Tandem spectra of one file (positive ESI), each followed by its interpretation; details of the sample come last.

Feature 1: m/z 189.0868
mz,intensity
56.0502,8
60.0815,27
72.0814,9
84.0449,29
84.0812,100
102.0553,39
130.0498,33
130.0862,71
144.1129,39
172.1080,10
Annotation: Ion formula C7H13N2O4+; adduct and structure open. Class: Carboxylic acids and derivatives. Eluted at 94 s.
Annotated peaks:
56.0502 C3H6N+ (loss of C4H7NO4)
60.0815 C3H10N+ (loss of C4H3NO4)
72.0814 C4H10N+ (loss of C3H3NO4)
84.0449 C4H6NO+ (loss of C3H7NO3)
84.0812 C5H10N+ (loss of C2H3NO4)
102.0553 C4H8NO2+ (loss of C3H5NO2)
130.0498 C5H8NO3+ (loss of C2H5NO)
130.0862 C6H12NO2+ (loss of CHNO2)

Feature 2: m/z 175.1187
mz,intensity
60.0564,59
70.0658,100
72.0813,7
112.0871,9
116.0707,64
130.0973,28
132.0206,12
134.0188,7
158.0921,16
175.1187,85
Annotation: [M+H]+ of Arginine (C6H14N4O2); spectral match. C(CNC(=N)N)CC(N)C(=O)O. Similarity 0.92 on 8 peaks. Eluted at 96 s.
Annotated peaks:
70.0658 C4H8N+ (loss of C2H7N3O2)
72.0813 C4H10N+ (loss of C2H5N3O2)
112.0871 C5H10N3+ (loss of CH5NO2)
116.0707 C5H10NO2+ from *CCCC(N)C(=O)O
130.0973 C5H12N3O+ (loss of CH3NO)
158.0921 C6H12N3O2+ (loss of NH3)
175.1187 C6H15N4O2+ (precursor)

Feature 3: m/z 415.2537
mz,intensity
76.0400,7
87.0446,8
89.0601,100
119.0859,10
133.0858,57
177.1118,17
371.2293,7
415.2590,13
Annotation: Level 3: C18H38O10 | [M+H]+ | Nonaethylene glycol or isomer | OCCOCCOCCOCCOCCOCCOCCOCCOCCO. Compound class: Organic oxygen compounds / Organooxygen compounds. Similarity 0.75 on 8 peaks. Eluted at 111 s.
Annotated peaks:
87.0446 C4H7O2+
89.0601 C4H9O2+
133.0858 C6H13O3+
177.1118 C8H17O4+
371.2293 C16H35O9+ (loss of C2H4O)
415.2590 C18H39O10+ (precursor)

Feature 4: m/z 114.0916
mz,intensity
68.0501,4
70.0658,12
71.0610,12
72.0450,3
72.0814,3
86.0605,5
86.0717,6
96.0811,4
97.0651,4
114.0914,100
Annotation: Ion formula C6H12NO+; adduct and structure open. Eluted at 113 s.
Annotated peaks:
68.0501 C4H6N+ (loss of C2H6O)
70.0658 C4H8N+ (loss of C2H4O)
72.0450 C3H6NO+ (loss of C3H6)
72.0814 C4H10N+ (loss of C2H2O)
86.0605 C4H8NO+ (loss of C2H4)
96.0811 C6H10N+ (loss of H2O)
97.0651 C6H9O+ (loss of NH3)
114.0914 C6H12NO+ (precursor)

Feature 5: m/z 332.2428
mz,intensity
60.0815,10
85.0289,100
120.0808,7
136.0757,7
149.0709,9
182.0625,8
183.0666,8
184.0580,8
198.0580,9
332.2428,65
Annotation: [M+H]+ of CAR 10:0;O, C17H33NO5 (rule-based lipid annotation). Only the carbons, unsaturation and extra oxygens of the chain are known. Eluted at 115 s.
Annotated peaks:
60.0815 C3H10N+
85.0289 C4H5O2+
120.0808 C8H10N+
136.0757 C8H10NO+ (loss of C9H24O4)
332.2428 C17H34NO5+ (precursor)

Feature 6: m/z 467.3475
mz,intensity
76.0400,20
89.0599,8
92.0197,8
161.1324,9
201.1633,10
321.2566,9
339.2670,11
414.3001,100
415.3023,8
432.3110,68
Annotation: Tentative: Glycoursodeoxycholic acid (C26H43NO5, [M+NH4]+), CC(CCC(=O)NCC(=O)O)C1CCC2C3C(O)CC4CC(O)CCC4(C)C3CCC12C, or a close isomer. Eluted at 123 s.
Annotated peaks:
76.0400 C2H6NO2+
161.1324 C12H17+
201.1633 C15H21+
414.3001 C26H40NO3+ (loss of 2 H2O + NH3)
432.3110 C26H42NO4+ (loss of H2O + NH3)

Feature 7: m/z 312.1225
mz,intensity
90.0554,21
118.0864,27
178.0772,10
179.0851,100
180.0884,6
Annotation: Ion C18H18NO4+, likely [M+H]+ of C18H17NO4; structure open. Class: Fluorenes. Eluted at 125 s.
Structure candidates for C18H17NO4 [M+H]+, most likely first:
Fmoc-Ala-OH, CC(NC(=O)OCC1c2ccccc2-c2ccccc21)C(=O)O: 0.46
Fmoc-Sar-OH, CN(CC(=O)O)C(=O)OCC1c2ccccc2-c2ccccc21: 0.07
O=C(O)CCNC(=O)OCC1c2ccccc2-c2ccccc21: 0.06
CC(NC(=O)OCC1C=Cc2cc3ccccc3cc21)C(=O)O: 0.04
something else: 0.37
Annotated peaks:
90.0554 C3H8NO2+
179.0851 C14H11+ (loss of C4H7NO4)

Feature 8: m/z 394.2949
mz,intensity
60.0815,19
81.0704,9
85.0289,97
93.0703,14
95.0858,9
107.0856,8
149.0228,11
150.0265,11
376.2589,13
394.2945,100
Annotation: Ion formula C23H40NO4+; adduct and structure open. Class: Fatty Acyls. Eluted at 144 s.
Annotated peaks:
60.0815 C3H10N+
81.0704 C6H9+
85.0289 C4H5O2+
93.0703 C7H9+
95.0858 C7H11+
107.0856 C8H11+
149.0228 C8H5O3+
394.2945 C23H40NO4+ (precursor)

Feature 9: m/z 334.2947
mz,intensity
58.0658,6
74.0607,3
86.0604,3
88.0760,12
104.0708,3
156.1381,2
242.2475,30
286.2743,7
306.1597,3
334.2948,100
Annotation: Ion C18H40NO4+, likely [M+H]+ of C18H39NO4; structure open. Eluted at 144 s.
Structure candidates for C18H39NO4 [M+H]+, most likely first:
CCCCCCCCCCCC[N+]([O-])(CCO)CCOCCO (in silico): 0.12
3-[2,3-dihydroxypropyl(dodecyl)amino]propane-1,2-diol, CCCCCCCCCCCCN(CC(O)CO)CC(O)CO: 0.11
something else: 0.77
Annotated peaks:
58.0658 C3H8N+
74.0607 C3H8NO+
86.0604 C4H8NO+
88.0760 C4H10NO+
104.0708 C4H10NO2+
156.1381 C9H18NO+ (loss of C9H22O3)
242.2475 C15H32NO+ (loss of C3H8O3)
286.2743 C17H36NO2+ (loss of CH4O2)
334.2948 C18H40NO4+ (precursor)

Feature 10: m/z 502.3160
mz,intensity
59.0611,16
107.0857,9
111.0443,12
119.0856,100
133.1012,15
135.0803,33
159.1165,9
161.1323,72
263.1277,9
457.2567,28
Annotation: Ion formula C29H44NO6+; adduct and structure open. Eluted at 153 s.
Annotated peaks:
107.0857 C8H11+
111.0443 C6H7O2+
119.0856 C9H11+
133.1012 C10H13+
135.0803 C9H11O+
159.1165 C12H15+
161.1323 C12H17+
263.1277 C15H19O4+

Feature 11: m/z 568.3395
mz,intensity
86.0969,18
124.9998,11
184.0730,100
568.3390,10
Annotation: Lipid LPC 22:6 (C30H50NO7P, [M+H]+), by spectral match. Eluted at 175 s.
Annotated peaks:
86.0969 C5H12N+
124.9998 C2H6O4P+
184.0730 C5H15NO4P+
568.3390 C30H51NO7P+ (precursor)

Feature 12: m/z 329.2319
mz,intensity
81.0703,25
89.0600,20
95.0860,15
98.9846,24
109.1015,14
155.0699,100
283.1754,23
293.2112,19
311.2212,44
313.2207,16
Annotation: Ion formula C18H33O5+; adduct and structure open. Eluted at 179 s.
Annotated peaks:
81.0703 C6H9+
95.0860 C7H11+
109.1015 C8H13+
155.0699 C8H11O3+ (loss of C10H22O2)
293.2112 C18H29O3+ (loss of 2 H2O)

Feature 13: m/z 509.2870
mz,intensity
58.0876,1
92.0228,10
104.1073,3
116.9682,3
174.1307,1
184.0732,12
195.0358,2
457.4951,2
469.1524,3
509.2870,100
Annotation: Not annotated. Eluted at 180 s.

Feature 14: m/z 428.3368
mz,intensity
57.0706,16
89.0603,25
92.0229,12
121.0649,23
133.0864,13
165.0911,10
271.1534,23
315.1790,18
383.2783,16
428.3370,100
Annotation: Ion formula C24H46NO5+; adduct and structure open. Eluted at 185 s.
Annotated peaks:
57.0706 C4H9+
121.0649 C8H9O+
165.0911 C10H13O2+
428.3370 C24H46NO5+ (precursor)

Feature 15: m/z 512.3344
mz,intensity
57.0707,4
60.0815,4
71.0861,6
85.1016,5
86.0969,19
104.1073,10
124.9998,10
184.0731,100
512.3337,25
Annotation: Ion formula C24H51NO8P+; adduct and structure open. Class: Glycerophospholipids. Eluted at 186 s.
Annotated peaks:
57.0707 C4H9+
60.0815 C3H10N+
71.0861 C5H11+
85.1016 C6H13+
86.0969 C5H12N+
104.1073 C5H14NO+
124.9998 C2H6O4P+
184.0731 C5H15NO4P+
512.3337 C24H51NO8P+ (precursor)

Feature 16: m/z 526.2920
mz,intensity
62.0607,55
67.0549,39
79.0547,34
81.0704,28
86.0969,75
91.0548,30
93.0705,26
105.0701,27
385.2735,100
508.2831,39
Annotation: Ion formula C27H45NO7P+; adduct and structure open. Class: Glycerophospholipids. Eluted at 192 s.
Annotated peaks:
62.0607 C2H8NO+
67.0549 C5H7+
79.0547 C6H7+
81.0704 C6H9+
86.0969 C5H12N+
91.0548 C7H7+
93.0705 C7H9+
105.0701 C8H9+
385.2735 C25H37O3+ (loss of C2H8NO4P)
508.2831 C27H43NO6P+ (loss of H2O)

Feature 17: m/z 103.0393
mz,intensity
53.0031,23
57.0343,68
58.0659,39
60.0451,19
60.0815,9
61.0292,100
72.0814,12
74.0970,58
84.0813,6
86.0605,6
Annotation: Ion formula C4H7O3+; adduct and structure open. May be an in-source fragment. Eluted at 207 s.
Annotated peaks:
53.0031 C3HO+ (loss of CH6O2)
57.0343 C3H5O+ (loss of CH2O2)
61.0292 C2H5O2+ (loss of C2H2O)

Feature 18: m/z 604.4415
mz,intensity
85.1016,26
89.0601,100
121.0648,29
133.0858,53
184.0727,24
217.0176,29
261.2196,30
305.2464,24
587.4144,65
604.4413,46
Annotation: Ion formula C32H62NO9+; adduct and structure open. Class: Phenol ethers. Eluted at 221 s.
Annotated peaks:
85.1016 C6H13+
121.0648 C8H9O+
184.0727 C9H12O4+•
604.4413 C32H62NO9+ (precursor)

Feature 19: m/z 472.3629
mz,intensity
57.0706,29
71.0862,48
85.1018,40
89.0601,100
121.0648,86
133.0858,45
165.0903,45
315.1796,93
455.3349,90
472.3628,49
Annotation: Ion C26H50NO6+, likely [M+NH4]+ of C26H46O6; structure open. Class: Benzene and substituted derivatives. Eluted at 242 s.
Structure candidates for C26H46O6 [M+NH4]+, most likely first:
CCCCCCCC(C)(C)c1ccc(OCCOCCOCCOCCOCCO)cc1 (in silico): 0.07
CCCCCCCCCCc1ccc(OCCOCCOCCOCCOCCO)cc1 (in silico): 0.06
something else: 0.87
Annotated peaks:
57.0706 C4H9+
71.0862 C5H11+
85.1018 C6H13+
121.0648 C8H9O+
472.3628 C26H50NO6+ (precursor)

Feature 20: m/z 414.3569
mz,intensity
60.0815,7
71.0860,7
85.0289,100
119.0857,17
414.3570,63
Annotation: Fragments are those of a acylcarnitine. Mass fits CAR 17:0, C24H47NO4, as [M+H]+. Eluted at 244 s.
Annotated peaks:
60.0815 C3H10N+
71.0860 C5H11+
85.0289 C4H5O2+
119.0857 C9H11+
414.3570 C24H48NO4+ (precursor)

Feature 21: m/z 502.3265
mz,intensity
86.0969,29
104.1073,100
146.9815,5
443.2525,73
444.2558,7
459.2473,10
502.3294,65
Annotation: Ion formula C24H50NNaO6P+; adduct and structure open. Eluted at 257 s.
Annotated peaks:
86.0969 C5H12N+
104.1073 C5H14NO+
146.9815 C2H5NaO4P+
502.3294 C24H50NNaO6P+ (precursor)

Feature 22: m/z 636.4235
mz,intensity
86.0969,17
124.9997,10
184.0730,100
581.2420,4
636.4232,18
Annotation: Ion formula C32H63NO9P+; adduct and structure open. Class: Glycerophospholipids. Eluted at 260 s.
Annotated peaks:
86.0969 C5H12N+
124.9997 C2H6O4P+
184.0730 C5H15NO4P+
636.4232 C32H63NO9P+ (precursor)

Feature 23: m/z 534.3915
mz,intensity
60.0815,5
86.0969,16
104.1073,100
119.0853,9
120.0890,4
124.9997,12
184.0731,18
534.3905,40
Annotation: Ion formula C28H57NO6P+; adduct and structure open. Class: Glycerophospholipids. Eluted at 288 s.
Annotated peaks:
60.0815 C3H10N+
86.0969 C5H12N+
104.1073 C5H14NO+
119.0853 C9H11+
124.9997 C2H6O4P+
184.0731 C5H15NO4P+
534.3905 C28H57NO6P+ (precursor)

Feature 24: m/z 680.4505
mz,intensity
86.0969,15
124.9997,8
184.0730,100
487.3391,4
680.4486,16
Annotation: Ion formula C34H67NO10P+; adduct and structure open. Class: Glycerophospholipids. Eluted at 308 s.
Annotated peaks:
86.0969 C5H12N+
124.9997 C2H6O4P+
184.0730 C5H15NO4P+
487.3391 C23H52O8P+ (loss of C11H15NO2)
680.4486 C34H67NO10P+ (precursor)

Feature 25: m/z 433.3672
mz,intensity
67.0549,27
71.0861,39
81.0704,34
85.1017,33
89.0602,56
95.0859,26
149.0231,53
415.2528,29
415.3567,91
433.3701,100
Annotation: Ion formula C28H49O3+; adduct and structure open. Eluted at 373 s.
Annotated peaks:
67.0549 C5H7+
71.0861 C5H11+
81.0704 C6H9+
85.1017 C6H13+
95.0859 C7H11+
415.3567 C28H47O2+ (loss of H2O)
433.3701 C28H49O3+ (precursor)

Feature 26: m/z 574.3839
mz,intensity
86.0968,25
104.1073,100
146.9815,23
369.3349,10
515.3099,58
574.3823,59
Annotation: Ion C28H58NNaO7P+, likely [M+Na]+ of C28H58NO7P; structure open. Class: Glycerophospholipids. Eluted at 381 s.
Annotated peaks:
86.0968 C5H12N+
104.1073 C5H14NO+
146.9815 C2H5NaO4P+
574.3823 C28H58NNaO7P+ (precursor)

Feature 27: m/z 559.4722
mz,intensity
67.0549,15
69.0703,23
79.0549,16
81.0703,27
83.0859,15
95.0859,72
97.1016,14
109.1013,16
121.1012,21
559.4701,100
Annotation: Ion formula probably C36H63O4+. Another ion of the same compound would help confirm this. Eluted at 410 s.
Annotated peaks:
67.0549 C5H7+
69.0703 C5H9+
79.0549 C6H7+
81.0703 C6H9+
83.0859 C6H11+
95.0859 C7H11+
97.1016 C7H13+
109.1013 C8H13+
121.1012 C9H13+
559.4701 C36H63O4+ (precursor)

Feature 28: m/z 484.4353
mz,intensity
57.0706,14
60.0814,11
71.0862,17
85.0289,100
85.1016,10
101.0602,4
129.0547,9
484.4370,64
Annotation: Ion formula C29H58NO4+; adduct and structure open. Eluted at 475 s.
Annotated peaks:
57.0706 C4H9+
60.0814 C3H10N+
71.0862 C5H11+
85.0289 C4H5O2+
85.1016 C6H13+
101.0602 C5H9O2+
129.0547 C6H9O3+
484.4370 C29H58NO4+ (precursor)

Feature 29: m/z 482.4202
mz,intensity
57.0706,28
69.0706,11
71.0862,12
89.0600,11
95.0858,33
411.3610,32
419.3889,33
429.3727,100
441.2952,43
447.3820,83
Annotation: Ion C29H56NO4+, likely [M+NH4]+ of C29H52O4; structure open. Eluted at 501 s.
Annotated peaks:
57.0706 C4H9+
69.0706 C5H9+
71.0862 C5H11+
95.0858 C7H11+
419.3889 C28H51O2+ (loss of CH5NO2)
429.3727 C29H49O2+ (loss of 2 H2O + NH3)

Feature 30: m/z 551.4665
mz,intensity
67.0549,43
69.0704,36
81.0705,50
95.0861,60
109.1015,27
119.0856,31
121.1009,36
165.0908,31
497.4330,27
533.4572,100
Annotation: The ion is best explained as C34H63O5+. Eluted at 532 s.
Annotated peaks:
67.0549 C5H7+
69.0704 C5H9+
81.0705 C6H9+
95.0861 C7H11+
109.1015 C8H13+
119.0856 C9H11+
121.1009 C9H13+
165.0908 C10H13O2+
533.4572 C34H61O4+ (loss of H2O)

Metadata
MS platform: Q-Exactive MS
Study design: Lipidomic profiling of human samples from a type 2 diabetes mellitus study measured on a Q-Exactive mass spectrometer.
Run type: pooled QC
Study: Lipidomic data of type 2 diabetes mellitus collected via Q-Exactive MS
